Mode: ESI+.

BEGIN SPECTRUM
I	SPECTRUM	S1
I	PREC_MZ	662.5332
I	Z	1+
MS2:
81.070 : 68 [C6H9+]
93.070 : 38 [C7H9+]
95.085 : 89 [C7H11+]
107.085 : 63 [C8H11+]
109.101 : 100 [C8H13+]
121.101 : 66
123.117 : 55 [C9H15+]
127.112 : 43 [C8H15O+]
135.117 : 77 [C10H15+]
139.111 : 81 [C9H15O+]
149.132 : 73 [C11H17+]
167.106 : 80 [C10H15O2+]
439.202 : 41
495.265 : 59
END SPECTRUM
Likely formula C40H68O6 ([M+NH4]+, ion C40H72NO6+). Estimated probability 0.94. tR 8.7 min.

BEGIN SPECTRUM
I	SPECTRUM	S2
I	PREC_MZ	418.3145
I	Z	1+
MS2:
69.070 : 8 [C5H9+]
81.070 : 10 [C6H9+]
95.085 : 9 [C7H11+]
123.080 : 10 [C8H11O+]
135.080 : 11 [C9H11O+]
151.075 : 13 [C9H11O2+]
169.085 : 38 [C9H13O3+]
197.080 : 100 [C10H13O4+]
198.084 : 9
271.154 : 16
272.208 : 6
273.211 : 9
327.216 : 20
399.271 : 8
END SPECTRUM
Likely formula C22H40O6 ([M+NH4]+, ion C22H44NO6+). Estimated probability 0.93. tR 8.3 min.

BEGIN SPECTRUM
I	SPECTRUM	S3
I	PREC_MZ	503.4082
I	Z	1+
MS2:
81.070 : 62 [C6H9+]
93.070 : 44 [C7H9+]
95.085 : 77 [C7H11+]
107.085 : 67 [C8H11+]
109.101 : 82 [C8H13+]
119.085 : 26 [C9H11+]
121.101 : 52
123.117 : 46 [C9H15+]
127.111 : 29 [C8H15O+]
133.101 : 38 [C10H13+]
135.117 : 100 [C10H15+]
147.117 : 27 [C11H15+]
149.132 : 49 [C11H17+]
153.127 : 29 [C10H17O+]
END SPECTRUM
Composition C32H55O4+; not identified further. Estimated probability 0.99. tR 7.9 min.

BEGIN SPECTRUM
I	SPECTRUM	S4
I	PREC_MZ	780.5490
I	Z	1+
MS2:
60.081 : 2
81.070 : 2
86.096 : 14 [C5H12N+]
125.000 : 5 [C2H6O4P+]
146.981 : 12
184.073 : 100 [C5H15NO4P+]
185.077 : 3
597.483 : 4
721.476 : 3
780.552 : 5 [C44H79NO8P+ (precursor)]
END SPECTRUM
Likely formula C44H78NO8P ([M+H]+, ion C44H79NO8P+). Estimated probability 0.98. tR 8.8 min.

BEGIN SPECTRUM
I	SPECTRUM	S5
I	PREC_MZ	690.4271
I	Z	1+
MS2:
184.073 : 4
210.148 : 1 [C12H20NO2+]
218.115 : 1 [C11H17NNaO2+]
232.130 : 3 [C12H19NNaO2+]
250.141 : 1 [C12H21NNaO3+]
336.177 : 6
350.193 : 11
351.196 : 1
368.203 : 1
463.276 : 2 [C23H40N2NaO6+]
491.270 : 1 [C24H40N2NaO7+]
563.329 : 5 [C28H48N2NaO8+]
577.344 : 2 [C29H50N2NaO8+]
690.427 : 100 [C35H61N3NaO9+ (precursor)]
END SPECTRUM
C35H61N3O9, [M+Na]+: CCC(C)C1C(=O)OC(C(C)C)C(=O)N(C)C(C(C)C)C(=O)OC(C(C)C)C(=O)N(C)C(C(C)C)C(=O)OC(CC(C)C)C(=O)N1C or an isomer (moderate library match). tR 7.8 min.

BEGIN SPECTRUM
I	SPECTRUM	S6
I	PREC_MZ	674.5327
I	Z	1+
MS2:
67.054 : 40 [C5H7+]
69.070 : 20 [C5H9+]
70.065 : 19 [C4H8N+]
81.070 : 41 [C6H9+]
93.070 : 24 [C7H9+]
95.085 : 40 [C7H11+]
107.085 : 17 [C8H11+]
109.101 : 25 [C8H13+]
126.128 : 30 [C8H16N+]
154.122 : 20 [C9H16NO+]
166.159 : 25 [C11H20N+]
337.273 : 40 [C21H37O3+]
394.294 : 16 [C23H40NO4+]
674.532 : 100 [C41H72NO6+ (precursor)]
END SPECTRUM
C41H72NO6+ fits the precursor and fragments; [M+H]+ of C41H71NO6. Structure not assigned. tR 11.1 min.

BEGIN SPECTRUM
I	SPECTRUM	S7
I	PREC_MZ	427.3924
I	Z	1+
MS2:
69.070 : 29 [C5H9+]
81.070 : 75 [C6H9+]
95.085 : 86 [C7H11+]
107.085 : 42 [C8H11+]
109.101 : 100 [C8H13+]
121.101 : 40
123.117 : 59 [C9H15+]
127.112 : 28 [C8H15O+]
135.117 : 54 [C10H15+]
137.132 : 39 [C10H17+]
149.132 : 60 [C11H17+]
163.148 : 34 [C12H19+]
177.163 : 35 [C13H21+]
427.394 : 56 [C30H51O+ (precursor)]
END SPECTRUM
Likely formula C30H50O ([M+H]+, ion C30H51O+). Class: Prenol lipids. Estimated probability 0.94. tR 9.6 min.
Chance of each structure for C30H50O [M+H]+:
  29% Friedelin, CC1C(=O)CCC2C1(C)CCC1C2(C)CCC2(C)C3CC(C)(C)CCC3(C)CCC12C
  8% Germanicol, CC1(C)C=C2C3CCC4C5(C)CCC(O)C(C)(C)C5CCC4(C)C3(C)CCC2(C)CC1
  5% CC1C(=O)CCC2C1(C)CCC1(C)C3(C)CCC4(C)CCC(C)(C)CC4C3CCC21C
  3% CC1CC(C)(C)CC2C1CCC1(C)C3CCC4(C)C(C)C(=O)CCC4C3(C)CCC21C
  55% something else

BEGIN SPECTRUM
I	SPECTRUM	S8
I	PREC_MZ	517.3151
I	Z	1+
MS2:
95.049 : 8 [C6H7O+]
109.101 : 9 [C8H13+]
113.059 : 10 [C6H9O2+]
121.101 : 13
147.116 : 9 [C11H15+]
157.101 : 17 [C12H13+]
159.116 : 14 [C12H15+]
175.111 : 7 [C12H15O+]
253.194 : 62 [C19H25+]
271.205 : 100 [C19H27O+]
272.208 : 11
395.293 : 33 [C27H39O2+]
499.304 : 19 [C30H43O6+ loss of H2O]
517.314 : 9 [C30H45O7+ (precursor)]
END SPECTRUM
Composition C30H45O7+; not identified further. Estimated probability 0.99. tR 6.8 min.

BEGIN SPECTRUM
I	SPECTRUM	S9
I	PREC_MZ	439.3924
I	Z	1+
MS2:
81.070 : 23 [C6H9+]
95.085 : 30 [C7H11+]
107.085 : 14 [C8H11+]
109.101 : 26 [C8H13+]
119.085 : 15 [C9H11+]
121.101 : 23
123.117 : 18 [C9H15+]
135.117 : 14 [C10H15+]
149.132 : 12 [C11H17+]
161.132 : 12 [C12H17+]
215.179 : 100 [C16H23+]
233.190 : 14 [C16H25O+]
421.382 : 36 [C31H49+ loss of H2O]
439.393 : 36 [C31H51O+ (precursor)]
END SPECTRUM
Composition C31H51O+; not identified further. Estimated probability 1.00. tR 8.9 min.

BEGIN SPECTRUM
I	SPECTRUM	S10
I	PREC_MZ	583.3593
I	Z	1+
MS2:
127.000 : 2 [C3H4NaO4+]
479.349 : 2
497.359 : 13 [C30H50NaO4+ loss of C3H2O3]
498.361 : 2
539.370 : 45 [C32H52NaO5+ loss of CO2]
540.373 : 8
583.359 : 100 [C33H52NaO7+ (precursor)]
END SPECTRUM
Likely formula C33H52O7 ([M+Na]+, ion C33H52NaO7+). Estimated probability 0.93. tR 6.5 min.

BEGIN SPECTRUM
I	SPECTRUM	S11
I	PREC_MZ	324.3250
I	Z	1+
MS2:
57.070 : 24 [C4H9+]
62.060 : 100
69.070 : 35 [C5H9+]
71.085 : 20 [C5H11+]
81.070 : 27 [C6H9+]
83.085 : 36 [C6H11+]
95.085 : 30 [C7H11+]
97.101 : 35 [C7H13+]
109.101 : 19 [C8H13+]
121.101 : 16
135.117 : 20 [C10H15+]
289.288 : 18 [C21H37+ loss of H2O + NH3]
307.298 : 20 [C21H39O+ loss of NH3]
324.326 : 65 [C21H42NO+ (precursor)]
END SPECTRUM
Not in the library, but it fragments like FA 18:1 amide offset by +42.0470 = +C3H6. 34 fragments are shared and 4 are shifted. So [M+H]+ of C21H41NO. Probably C3H6 more (longer chain); the site is not known. The formula is firmer than the structure. tR 8.9 min.

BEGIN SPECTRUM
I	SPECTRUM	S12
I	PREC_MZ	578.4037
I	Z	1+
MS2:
95.085 : 14 [C7H11+]
107.085 : 12 [C8H11+]
109.101 : 15 [C8H13+]
121.101 : 18
123.117 : 12 [C9H15+]
127.112 : 41 [C8H15O+]
135.117 : 11 [C10H15+]
177.163 : 13 [C13H21+]
231.174 : 12 [C16H23O+]
245.190 : 65 [C17H25O+]
257.190 : 48 [C18H25O+]
421.345 : 12 [C30H45O+]
439.356 : 100 [C30H47O2+]
440.359 : 14
END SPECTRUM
Composition C33H56NO7+; not identified further. Estimated probability 0.98. tR 6.5 min.

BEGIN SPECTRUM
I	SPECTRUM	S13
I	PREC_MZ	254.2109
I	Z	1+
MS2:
67.054 : 37 [C5H7+]
81.070 : 67 [C6H9+]
83.085 : 17 [C6H11+]
93.070 : 21 [C7H9+]
95.085 : 100 [C7H11+]
107.085 : 20 [C8H11+]
109.101 : 50 [C8H13+]
119.085 : 20 [C9H11+]
121.101 : 49
135.117 : 35 [C10H15+]
201.164 : 30 [C15H21+ loss of 2 H2O + NH3]
212.128 : 22
237.184 : 31 [C15H25O2+ loss of NH3]
254.211 : 31 [C15H28NO2+ (precursor)]
END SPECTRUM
Composition C15H28NO2+; not identified further. Estimated probability 0.97. tR 8.9 min.

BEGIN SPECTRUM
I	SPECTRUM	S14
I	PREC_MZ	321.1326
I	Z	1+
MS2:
127.039 : 79 [C6H7O3+]
128.042 : 3
139.039 : 8 [C7H7O3+]
163.111 : 9 [C11H15O+]
179.143 : 4
183.101 : 100 [C10H15O3+]
184.105 : 5
195.101 : 35 [C11H15O3+]
223.132 : 14 [C13H19O3+ loss of C4H2O3]
239.158 : 2
248.161 : 6
303.158 : 2
303.195 : 3
321.133 : 20 [C17H21O6+ (precursor)]
END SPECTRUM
Likely formula C17H20O6 ([M+H]+, ion C17H21O6+). Estimated probability 0.99. tR 6.5 min.

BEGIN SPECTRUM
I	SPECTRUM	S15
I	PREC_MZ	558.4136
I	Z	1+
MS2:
81.070 : 18 [C6H9+]
95.085 : 28 [C7H11+]
107.085 : 17 [C8H11+]
109.101 : 29 [C8H13+]
121.101 : 17
123.117 : 22 [C9H15+]
147.116 : 15 [C11H15+]
161.132 : 13 [C12H17+]
213.163 : 19 [C16H21+]
231.174 : 100 [C16H23O+]
245.189 : 19 [C17H25O+]
257.189 : 16 [C18H25O+]
353.283 : 13 [C25H37O+]
437.376 : 47 [C31H49O+]
END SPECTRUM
Composition C34H56NO5+; not identified further. Estimated probability 1.00. tR 9.1 min.

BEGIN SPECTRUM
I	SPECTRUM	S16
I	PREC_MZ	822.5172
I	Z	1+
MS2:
57.070 : 17 [C4H9+]
67.054 : 8 [C5H7+]
81.070 : 10 [C6H9+]
85.028 : 8 [C4H5O2+]
91.039 : 8 [C3H7O3+]
95.085 : 8 [C7H11+]
109.101 : 10 [C8H13+]
127.112 : 19 [C8H15O+]
184.073 : 7
201.148 : 100 [C11H21O3+]
263.236 : 7 [C18H31O+]
337.273 : 43 [C21H37O3+]
338.276 : 6
463.377 : 31 [C29H51O4+]
END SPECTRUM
[M+NH4]+ of DGDG 8:0_18:2, C41H72O15 (rule-based lipid annotation). tR 7.9 min.

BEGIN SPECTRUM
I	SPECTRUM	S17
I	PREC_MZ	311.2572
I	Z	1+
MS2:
57.070 : 10 [C4H9+]
69.070 : 12 [C5H9+]
71.085 : 8 [C5H11+]
81.070 : 11 [C6H9+]
83.085 : 11 [C6H11+]
95.085 : 13 [C7H11+]
97.101 : 9 [C7H13+]
107.085 : 12 [C8H11+]
121.101 : 9
153.091 : 16 [C9H13O2+]
270.278 : 12
293.247 : 86 [C19H33O2+ loss of H2O]
294.250 : 10
311.257 : 100 [C19H35O3+ (precursor)]
END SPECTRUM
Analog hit: FA 18:1 | [M+H-H2O]+ | delta +46.0055 | +CH2O2. (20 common, 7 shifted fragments) Ion formula C19H35O3+. The scaffold is a hypothesis. tR 8.1 min.

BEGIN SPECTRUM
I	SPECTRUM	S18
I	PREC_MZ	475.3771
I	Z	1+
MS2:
81.070 : 59 [C6H9+]
93.070 : 52 [C7H9+]
95.085 : 86 [C7H11+]
107.085 : 55 [C8H11+]
109.101 : 100 [C8H13+]
121.101 : 55
123.117 : 38 [C9H15+]
127.111 : 51 [C8H15O+]
135.117 : 68 [C10H15+]
149.132 : 57 [C11H17+]
161.132 : 33 [C12H17+]
163.148 : 48 [C12H19+]
173.132 : 34 [C13H17+]
439.356 : 50 [C30H47O2+ loss of 2 H2O]
END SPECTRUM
Level 3: related to the [M+H]+ ion of Panaxadiol, CC1(C)CCCC(C)(C2CCC3(C)C2C(O)CC2C4(C)CCC(O)C(C)(C)C4CCC23C)O1, with +O -H2 (+13.9793 Da). 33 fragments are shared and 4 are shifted. So [M+H]+ of C30H50O4. Suggests CH2 oxidized to a carbonyl. The formula is firmer than the structure. tR 8.0 min.

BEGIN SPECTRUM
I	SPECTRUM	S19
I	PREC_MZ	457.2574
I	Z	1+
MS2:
161.096 : 7 [C11H13O+]
179.106 : 24 [C11H15O2+]
183.101 : 6 [C10H15O3+]
191.106 : 4 [C12H15O2+]
195.101 : 31 [C11H15O3+]
223.096 : 17 [C12H15O4+]
259.169 : 14 [C17H23O2+]
277.179 : 100 [C17H25O3+]
278.182 : 10
319.189 : 68 [C19H27O4+]
320.193 : 9
337.201 : 8 [C19H29O5+]
439.246 : 24 [C27H35O5+ loss of H2O]
440.250 : 4
END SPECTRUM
Composition C27H37O6+; not identified further. Estimated probability 0.94. tR 6.2 min.

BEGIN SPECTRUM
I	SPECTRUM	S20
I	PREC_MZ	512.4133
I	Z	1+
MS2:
57.070 : 27 [C4H9+]
71.085 : 22 [C5H11+]
85.101 : 20 [C6H13+]
89.060 : 100 [C4H9O2+]
95.085 : 9 [C7H11+]
109.101 : 9 [C8H13+]
130.086 : 8
133.086 : 58 [C6H13O3+]
135.080 : 8 [C9H11O+]
170.153 : 16 [C10H20NO+]
177.112 : 19 [C8H17O4+]
257.247 : 8 [C16H33O2+]
327.201 : 13 [C14H31O8+]
495.390 : 19 [C26H55O8+ loss of NH3]
END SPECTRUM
Composition C26H58NO8+; not identified further. Estimated probability 1.00. tR 7.3 min.

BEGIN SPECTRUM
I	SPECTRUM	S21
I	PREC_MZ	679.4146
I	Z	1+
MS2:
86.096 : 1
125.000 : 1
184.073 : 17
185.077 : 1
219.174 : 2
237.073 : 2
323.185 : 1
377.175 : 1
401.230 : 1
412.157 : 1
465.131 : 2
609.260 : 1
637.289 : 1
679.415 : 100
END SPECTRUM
No annotation. tR 8.1 min.

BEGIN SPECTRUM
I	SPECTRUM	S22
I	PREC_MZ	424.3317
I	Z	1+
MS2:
69.070 : 8 [C5H9+]
81.070 : 26 [C6H9+]
95.085 : 13 [C7H11+]
107.085 : 6 [C8H11+]
109.101 : 12 [C8H13+]
121.101 : 7
135.117 : 6 [C10H15+]
149.132 : 6 [C11H17+]
164.083 : 21 [C10H12O2+•]
165.091 : 100 [C10H13O2+]
166.094 : 10
203.106 : 18 [C13H15O2+]
205.122 : 18 [C13H17O2+]
424.332 : 24 [C29H44O2+ (precursor)]
END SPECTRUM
Formula only (level 4): ion C29H44O2+; adduct uncertain. tR 9.6 min.

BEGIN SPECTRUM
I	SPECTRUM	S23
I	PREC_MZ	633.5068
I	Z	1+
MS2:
59.061 : 30
67.054 : 31 [C5H7+]
69.070 : 29 [C5H9+]
81.070 : 38 [C6H9+]
93.070 : 28 [C7H9+]
95.085 : 31 [C7H11+]
107.085 : 26 [C8H11+]
135.117 : 24 [C10H15+]
151.111 : 35 [C10H15O+]
179.143 : 27 [C12H19O+]
277.216 : 100 [C18H29O2+]
339.288 : 52 [C21H39O3+]
351.252 : 27 [C21H35O4+]
615.496 : 76 [C39H67O5+ loss of H2O]
END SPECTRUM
Composition C39H69O6+; not identified further. Estimated probability 0.93. tR 10.3 min.

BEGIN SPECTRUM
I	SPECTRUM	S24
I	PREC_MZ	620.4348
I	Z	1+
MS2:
57.070 : 50 [C4H9+]
87.044 : 18 [C4H7O2+]
89.060 : 100 [C4H9O2+]
121.065 : 22 [C8H9O+]
133.086 : 71 [C6H13O3+]
147.080 : 11 [C10H11O+]
165.091 : 18 [C10H13O2+]
177.112 : 22 [C8H17O4+]
233.189 : 28 [C16H25O+]
277.216 : 38 [C18H29O2+]
321.241 : 8 [C20H33O3+]
491.285 : 9 [C24H43O10+]
603.409 : 21 [C32H59O10+ loss of NH3]
620.435 : 14 [C32H62NO10+ (precursor)]
END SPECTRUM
Composition C32H62NO10+; not identified further. Estimated probability 1.00. tR 6.7 min.

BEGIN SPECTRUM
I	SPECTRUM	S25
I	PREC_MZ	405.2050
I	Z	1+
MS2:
91.054 : 2
141.091 : 2
145.064 : 2
171.044 : 4 [C11H7O2+]
183.101 : 2
285.148 : 100 [C18H21O3+]
286.151 : 11
405.204 : 4 [C26H29O4+ (precursor)]
END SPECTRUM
Likely formula C26H28O4 ([M+H]+, ion C26H29O4+). Estimated probability 0.84. tR 6.7 min.

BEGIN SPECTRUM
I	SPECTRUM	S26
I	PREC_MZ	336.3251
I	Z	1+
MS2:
55.054 : 33 [C4H7+]
67.054 : 62 [C5H7+]
69.070 : 61 [C5H9+]
81.070 : 100 [C6H9+]
83.085 : 54 [C6H11+]
93.070 : 26 [C7H9+]
95.085 : 94 [C7H11+]
97.101 : 42 [C7H13+]
109.101 : 59 [C8H13+]
121.101 : 27
123.117 : 31 [C9H15+]
229.959 : 38
319.299 : 51 [C22H39O+ loss of NH3]
336.325 : 39 [C22H42NO+ (precursor)]
END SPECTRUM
Composition C22H42NO+; not identified further. Estimated probability 0.99. tR 9.0 min.

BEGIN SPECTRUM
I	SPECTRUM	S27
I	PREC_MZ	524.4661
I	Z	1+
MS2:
81.070 : 46 [C6H9+]
95.085 : 66 [C7H11+]
107.085 : 38 [C8H11+]
109.101 : 100 [C8H13+]
121.101 : 41
123.117 : 45 [C9H15+]
127.111 : 64 [C8H15O+]
135.117 : 66 [C10H15+]
149.132 : 53 [C11H17+]
153.127 : 38 [C10H17O+]
163.148 : 35 [C12H19+]
177.163 : 26 [C13H21+]
182.154 : 34 [C11H20NO+]
425.377 : 37 [C30H49O+ loss of C2H13NO3]
END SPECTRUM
Ion formula probably C32H62NO4+. Estimated probability 0.63. tR 7.3 min.

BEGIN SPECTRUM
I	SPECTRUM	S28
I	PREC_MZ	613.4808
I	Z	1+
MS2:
67.054 : 25 [C5H7+]
69.070 : 14 [C5H9+]
81.070 : 37 [C6H9+]
93.070 : 19 [C7H9+]
95.085 : 33 [C7H11+]
107.085 : 16 [C8H11+]
109.101 : 23 [C8H13+]
119.085 : 15 [C9H11+]
121.101 : 17
133.101 : 18 [C10H13+]
135.117 : 14 [C10H15+]
147.116 : 17 [C11H15+]
159.116 : 13 [C12H15+]
613.477 : 100 [C39H65O5+ (precursor)]
END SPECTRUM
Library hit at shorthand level: DG 36:6 | C39H64O5 | [M+H]+. tR 9.6 min.

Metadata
Sample origin: Alternaria
Instrument: Q Exactive
Study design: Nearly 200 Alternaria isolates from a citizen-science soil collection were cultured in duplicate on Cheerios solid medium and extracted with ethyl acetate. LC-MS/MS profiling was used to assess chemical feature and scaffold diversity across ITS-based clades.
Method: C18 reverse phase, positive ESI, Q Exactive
Material: fungal culture extract
Time: 3 weeks
Extract: ethyl acetate
Project: Chemical and Genetic Fungal Diversity
